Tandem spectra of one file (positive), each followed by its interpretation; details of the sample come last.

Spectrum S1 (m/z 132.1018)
Large: [86.097 [C5H12N+ (loss of CH2O2)], 132.103 [C6H14NO2+ (precursor)]]
Small: [87.098, 110.026, 112.022]
Annotation: Likely formula C6H13NO2 ([M+H]+, ion C6H14NO2+). Class: Carboxylic acids and derivatives. Retention 398 s.
Structure candidates for C6H13NO2 [M+H]+, most likely first: 0.34 Leucine, CC(C)CC(N)C(=O)O; 0.03 Isoleucine, CCC(C)C(N)C(=O)O; 0.63 none of these

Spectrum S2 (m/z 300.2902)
Large: [282.281 [C18H36NO+ (loss of H2O)]]
Small: [95.084 [C7H11+], 97.102 [C7H13+], 107.079, 113.928, 135.088, 137.131 [C10H17+ (loss of C8H21NO2)], 149.134 [C11H17+ (loss of C7H21NO2)], 211.205 [C14H27O+ (loss of C4H11NO)], 237.226, 243.089, 252.269 [C17H34N+ (loss of CH4O2)], 263.729, 264.270 [C18H34N+ (loss of 2 H2O)], 280.234, 283.286, 284.292, 300.289 [C18H38NO2+ (precursor)]]
Annotation: Likely formula C18H37NO2 ([M+H]+, ion C18H38NO2+). Retention 336 s.

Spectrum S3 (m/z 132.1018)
Large: [86.096 [C5H12N+ (loss of CH2O2)], 113.962, 132.103 [C6H14NO2+ (precursor)]]
Small: [87.088, 112.096]
Annotation: Likely formula C6H13NO2 ([M+H]+, ion C6H14NO2+). Retention 331 s.
Structure candidates for C6H13NO2 [M+H]+, most likely first: 0.30 Isoleucine, CCC(C)C(N)C(=O)O; 0.04 Leucine, CC(C)CC(N)C(=O)O; 0.66 none of these

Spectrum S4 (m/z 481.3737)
Large: [115.113 [C7H15O+], 117.091 [C6H13O2+], 173.154 [C10H21O2+], 231.197 [C13H27O3+], 233.170]
Small: [97.107, 102.074, 104.893, 112.963, 116.114, 136.852, 173.187, 175.129, 399.315, 400.303, 436.966, 479.250, 481.377 [C25H53O8+ (precursor)]]
Annotation: Composition C25H53O8+; not identified further. Another ion of the same compound would help confirm this. Retention 369 s.

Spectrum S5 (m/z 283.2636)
Large: [97.099, 115.075 [C6H11O2+ (loss of C12H24)], 125.097 [C8H13O+ (loss of C10H22O)], 139.111 [C9H15O+ (loss of C9H20O)], 191.183, 247.240 [C18H31+ (loss of 2 H2O)], 265.253 [C18H33O+ (loss of H2O)], 266.254, 283.263 [C18H35O2+ (precursor)]]
Small: [85.100 [C6H13+ (loss of C12H22O2)], 111.115, 135.119, 149.134, 153.127 [C10H17O+ (loss of C8H18O)], 163.148, 177.163, 181.161, 227.199 [C14H27O2+ (loss of C4H8)]]
Annotation: Composition C18H35O2+; not identified further. Retention 397 s.

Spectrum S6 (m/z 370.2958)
Large: [268.264 [C17H34NO+ (loss of C4H6O3)], 370.297 [C21H40NO4+ (precursor)]]
Small: [85.029 [C4H5O2+], 95.048 [C6H7O+], 97.102 [C7H13+], 121.101 [C9H13+], 144.102 [C7H14NO2+], 169.068, 191.179 [C14H23+ (loss of C7H17NO4)], 209.191 [C14H25O+ (loss of C7H15NO3)], 269.271, 281.970, 311.222 [C18H31O4+ (loss of C3H9N)], 312.223, 312.960, 341.901, 362.409, 368.184]
Annotation: Fragments are those of a acylcarnitine. Mass fits CAR 14:1, C21H39NO4, as [M+H]+. Retention 328 s.

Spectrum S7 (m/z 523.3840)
Large: [99.080 [C6H11O+], 157.122 [C9H17O2+], 523.387 [C27H55O9+ (precursor)]]
Small: [100.083, 101.095 [C6H13O+], 115.076 [C6H11O2+], 117.091 [C6H13O2+], 118.095, 158.124, 159.136 [C9H19O2+], 175.133 [C9H19O3+], 213.144, 215.163 [C12H23O3+], 217.172, 233.173 [C12H25O4+], 251.192, 273.209, 471.358]
Annotation: Likely formula C27H54O9 ([M+H]+, ion C27H55O9+). Class: Organooxygen compounds. Retention 350 s.
Structure candidates for C27H54O9 [M+H]+, most likely first: 0.14 C=CCOCC(C)OCC(C)OCC(C)OCC(C)OCC(C)OCC(C)OCC(C)OCC(C)O (in silico); 0.04 C=CCOC(C)COC(C)COC(C)COC(C)COC(C)COC(C)COC(C)COC(C)CO (in silico); 0.82 none of these

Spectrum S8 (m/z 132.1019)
Large: [86.096 [C5H12N+ (loss of CH2O2)], 132.102 [C6H14NO2+ (precursor)]]
Small: [86.061 [C4H8NO+ (loss of C2H6O)], 87.101, 118.982]
Annotation: Likely formula C6H13NO2 ([M+H]+, ion C6H14NO2+). Class: Carboxylic acids and derivatives. Retention 334 s.
Structure candidates for C6H13NO2 [M+H]+, most likely first: 0.05 2-(propylamino)propanoic acid, CCCNC(C)C(=O)O; 0.05 Leucine, CC(C)CC(N)C(=O)O; 0.90 none of these

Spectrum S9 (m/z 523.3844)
Large: [99.081 [C6H11O+], 157.122 [C9H17O2+], 215.165 [C12H23O3+]]
Small: [76.077, 81.071 [C6H9+], 115.076 [C6H11O2+], 117.091 [C6H13O2+], 118.090, 158.125, 175.129, 193.147, 199.163, 233.179, 234.186, 273.208 [C15H29O4+], 274.226, 483.009, 523.385 [C27H55O9+ (precursor)]]
Annotation: Likely formula C27H54O9 ([M+H]+, ion C27H55O9+). Retention 349 s.
Structure candidates for C27H54O9 [M+H]+, most likely first: 0.14 C=CCOCC(C)OCC(C)OCC(C)OCC(C)OCC(C)OCC(C)OCC(C)OCC(C)O (in silico); 0.04 C=CCOC(C)COC(C)COC(C)COC(C)COC(C)COC(C)COC(C)COC(C)CO (in silico); 0.82 none of these

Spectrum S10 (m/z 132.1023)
Large: [86.096 [C5H12N+ (loss of CH2O2)], 132.103 [C6H14NO2+ (precursor)]]
Small: [86.023, 87.095, 97.989, 112.020, 113.962]
Annotation: Likely formula C6H13NO2 ([M+H]+, ion C6H14NO2+). Retention 403 s.
Structure candidates for C6H13NO2 [M+H]+, most likely first: 0.30 Leucine, CC(C)CC(N)C(=O)O; 0.07 Isoleucine, CCC(C)C(N)C(=O)O; 0.63 none of these

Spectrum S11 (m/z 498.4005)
Large: [115.112 [C7H15O+], 173.154 [C10H21O2+], 481.374 [C25H53O8+ (loss of NH3)], 482.378, 498.401 [C25H56NO8+ (precursor)]]
Small: [97.100, 117.090 [C6H13O2+], 157.123 [C9H17O2+], 159.984, 160.145, 184.068, 191.159, 231.198, 233.176 [C12H25O4+], 251.186 [C12H27O5+], 289.237, 362.924, 483.381]
Annotation: Composition C25H56NO8+; not identified further. Retention 368 s.

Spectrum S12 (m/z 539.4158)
Large: [115.111 [C7H15O+], 117.091 [C6H13O2+], 173.154 [C10H21O2+], 231.196 [C13H27O3+]]
Small: [95.048 [C6H7O+], 101.096 [C6H13O+], 116.135, 117.125, 174.157, 175.130, 193.142 [C9H21O4+], 231.236, 232.195, 251.182, 291.214 [C15H31O5+], 347.289, 425.322 [C25H45O5+ (loss of C3H14O4)], 539.414 [C28H59O9+ (precursor)]]
Annotation: Likely formula C28H58O9 ([M+H]+, ion C28H59O9+). Retention 388 s.
Structure candidates for C28H58O9 [M+H]+, most likely first: 0.17 CCCCOC(C)COC(C)COC(C)COC(C)COC(C)COC(C)COC(C)COC(C)CO; 0.15 CCCCOCC(C)OCC(C)OCC(C)OCC(C)OCC(C)OCC(C)OCC(C)OCC(C)O; 0.68 none of these

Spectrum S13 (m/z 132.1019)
Large: [86.095 [C5H12N+ (loss of CH2O2)], 132.102 [C6H14NO2+ (precursor)]]
Small: [77.053, 85.965, 87.103, 100.014, 108.849, 114.055, 114.079, 115.993, 117.049, 117.956, 121.965]
Annotation: Likely formula C6H13NO2 ([M+H]+, ion C6H14NO2+). Retention 399 s.
Structure candidates for C6H13NO2 [M+H]+, most likely first: 0.17 Leucine, CC(C)CC(N)C(=O)O; 0.05 Isoleucine, CCC(C)C(N)C(=O)O; 0.78 none of these

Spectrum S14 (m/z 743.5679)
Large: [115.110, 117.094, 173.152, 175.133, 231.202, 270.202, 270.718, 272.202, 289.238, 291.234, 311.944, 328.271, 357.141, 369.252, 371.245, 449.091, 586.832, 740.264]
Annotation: No confident match or formula. Retention 358 s.

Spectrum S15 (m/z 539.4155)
Large: [115.111 [C7H15O+], 117.092 [C6H13O2+], 173.155 [C10H21O2+], 231.196 [C13H27O3+]]
Small: [101.097 [C6H13O+], 110.933, 115.079, 159.136 [C9H19O2+], 174.158, 175.134 [C9H19O3+], 175.164, 191.164 [C10H23O3+], 232.201, 233.177, 291.210 [C22H27+], 309.227 [C15H33O6+], 347.278 [C19H39O5+ (loss of C9H20O4)], 539.418 [C28H59O9+ (precursor)]]
Annotation: Likely formula C28H58O9 ([M+H]+, ion C28H59O9+). Class: Organooxygen compounds. Retention 389 s.
Structure candidates for C28H58O9 [M+H]+, most likely first: 0.17 CCCCOC(C)COC(C)COC(C)COC(C)COC(C)COC(C)COC(C)COC(C)CO; 0.15 CCCCOCC(C)OCC(C)OCC(C)OCC(C)OCC(C)OCC(C)OCC(C)OCC(C)O; 0.68 none of these

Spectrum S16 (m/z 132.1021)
Large: [86.096 [C5H12N+ (loss of CH2O2)], 132.102 [C6H14NO2+ (precursor)]]
Small: [86.867, 87.103, 103.077, 114.053, 118.077]
Annotation: Likely formula C6H13NO2 ([M+H]+, ion C6H14NO2+). Retention 329 s.
Structure candidates for C6H13NO2 [M+H]+, most likely first: 0.33 Leucine, CC(C)CC(N)C(=O)O; 0.04 Isoleucine, CCC(C)C(N)C(=O)O; 0.63 none of these

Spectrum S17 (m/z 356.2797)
Large: [297.206 [C17H29O4+ (loss of C3H9N)], 356.280 [C20H38NO4+ (precursor)]]
Small: [85.028 [C4H5O2+], 139.067, 144.100, 162.027, 195.100 [C11H15O3+ (loss of C9H23NO)], 195.175 [C13H23O+ (loss of C7H15NO3)], 213.180, 214.199, 219.173, 220.178, 255.177, 256.124, 295.135, 300.945, 302.927, 313.980]
Annotation: Fragments are those of a acylcarnitine. Mass fits CAR 13:1, C20H37NO4, as [M+H]+. Retention 308 s.

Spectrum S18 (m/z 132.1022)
Large: [86.096 [C5H12N+ (loss of CH2O2)], 132.103 [C6H14NO2+ (precursor)]]
Small: [81.109, 87.041, 113.966]
Annotation: Likely formula C6H13NO2 ([M+H]+, ion C6H14NO2+). Retention 435 s.
Structure candidates for C6H13NO2 [M+H]+, most likely first: 0.07 butylaminomethyl formate, CCCCNCOC=O; 0.03 2-(ethylamino)-2-methylpropanoic acid, CCNC(C)(C)C(=O)O; 0.90 none of these

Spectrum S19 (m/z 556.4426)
Large: [115.111 [C7H15O+], 173.153 [C10H21O2+], 539.416 [C28H59O9+ (loss of NH3)], 556.443 [C28H62NO9+ (precursor)]]
Small: [114.992, 117.091 [C6H13O2+], 174.157, 175.137, 231.197 [C13H27O3+], 232.198, 233.179, 251.185 [C12H27O5+], 289.236 [C16H33O4+], 291.221, 347.275, 367.270 [C18H39O7+ (loss of C10H23NO2)], 540.412 [C27H58NO9+ (loss of CH4)], 541.423]
Annotation: Composition C28H62NO9+; not identified further. Class: Organooxygen compounds. Retention 386 s.

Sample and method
Source: Homo sapiens
MS platform: maXis
Study design: Skin swabs from healthy volunteers were collected weekly over 9 weeks while beauty product use was stopped, then a set of common products was applied, then normal routines resumed. The study asks how personal care products change skin chemistry and how long their ingredients persist.
Sample metadata: clinical group: healthy; material: skin swab, Armpit; method: C18 positive ESI, maXis Q-TOF; time: week 6; treatment: common beauty products applied
Study: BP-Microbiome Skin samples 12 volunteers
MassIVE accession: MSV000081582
